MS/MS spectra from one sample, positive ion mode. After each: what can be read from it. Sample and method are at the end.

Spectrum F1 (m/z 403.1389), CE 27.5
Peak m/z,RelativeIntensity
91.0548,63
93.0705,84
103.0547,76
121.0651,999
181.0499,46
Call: Tentative composition C21H23O8+.
Fragment ions: 91.0548 C7H7+; 93.0705 C7H9+; 103.0547 C8H7+; 121.0651 C8H9O+; 181.0499 C9H9O4+

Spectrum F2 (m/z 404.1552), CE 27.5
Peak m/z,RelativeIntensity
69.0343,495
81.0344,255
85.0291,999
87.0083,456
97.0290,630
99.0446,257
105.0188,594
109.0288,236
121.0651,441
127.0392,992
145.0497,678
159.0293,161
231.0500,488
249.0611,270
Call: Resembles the [M+NH4]+ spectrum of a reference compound (Cc1cc(OC2OC(COC(=O)CC(=O)O)C(O)C(O)C2O)c(C(C)C)cc1O, m/z 432.1864); the precursor differs by -C2H4. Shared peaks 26, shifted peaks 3. So [M+NH4]+ of C17H22O10. The link is tentative.
Fragment ions: 69.0343 C4H5O+; 81.0344 C5H5O+; 85.0291 C4H5O2+; 87.0083 C3H3O3+; 97.0290 C5H5O2+; 99.0446 C5H7O2+; 105.0188 C3H5O4+; 109.0288 C6H5O2+; 121.0651 C8H9O+; 127.0392 C6H7O3+; 145.0497 C6H9O4+; 159.0293 C6H7O5+; 231.0500 C9H11O7+

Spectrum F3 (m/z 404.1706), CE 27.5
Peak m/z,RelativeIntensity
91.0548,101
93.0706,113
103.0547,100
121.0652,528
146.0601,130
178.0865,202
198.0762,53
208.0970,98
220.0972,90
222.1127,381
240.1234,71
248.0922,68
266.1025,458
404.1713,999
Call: C21H26NO7+; most likely C21H25NO7 as [M+H]+. No structure assigned.
Fragment ions: 91.0548 C7H7+; 93.0706 C7H9+; 103.0547 C8H7+; 121.0652 C8H9O+; 146.0601 C9H8NO+; 178.0865 C10H12NO2+; 198.0762 C9H12NO4+; 208.0970 C11H14NO3+; 220.0972 C12H14NO3+; 222.1127 C12H16NO3+; 240.1234 C12H18NO4+; 248.0922 C13H14NO4+; 266.1025 C13H16NO5+; 404.1713 C21H26NO7+ (precursor)

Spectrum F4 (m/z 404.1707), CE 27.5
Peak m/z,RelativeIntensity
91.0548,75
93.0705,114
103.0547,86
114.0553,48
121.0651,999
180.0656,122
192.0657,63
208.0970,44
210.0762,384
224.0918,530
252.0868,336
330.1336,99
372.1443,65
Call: Ion formula C21H26NO7+; adduct and structure open.
Fragment ions: 91.0548 C7H7+; 93.0705 C7H9+; 103.0547 C8H7+; 114.0553 C5H8NO2+; 121.0651 C8H9O+; 180.0656 C9H10NO3+; 192.0657 C10H10NO3+; 208.0970 C11H14NO3+; 210.0762 C10H12NO4+; 224.0918 C11H14NO4+; 252.0868 C12H14NO5+; 330.1336 C18H20NO5+; 372.1443 C20H22NO6+

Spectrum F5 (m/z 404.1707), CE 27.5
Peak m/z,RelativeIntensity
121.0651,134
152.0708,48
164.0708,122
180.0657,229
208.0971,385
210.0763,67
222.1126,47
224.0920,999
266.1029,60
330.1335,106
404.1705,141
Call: Ion formula C21H26NO7+; adduct and structure open.
Fragment ions: 121.0651 C8H9O+; 152.0708 C8H10NO2+; 164.0708 C9H10NO2+; 180.0657 C9H10NO3+; 208.0971 C11H14NO3+; 210.0763 C10H12NO4+; 222.1126 C12H16NO3+; 224.0920 C11H14NO4+; 266.1029 C13H16NO5+; 330.1335 C18H20NO5+; 404.1705 C21H26NO7+ (precursor)

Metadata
Organism listed for the study: Osmanthus fragrans
Acquired on: Q Exactive
Data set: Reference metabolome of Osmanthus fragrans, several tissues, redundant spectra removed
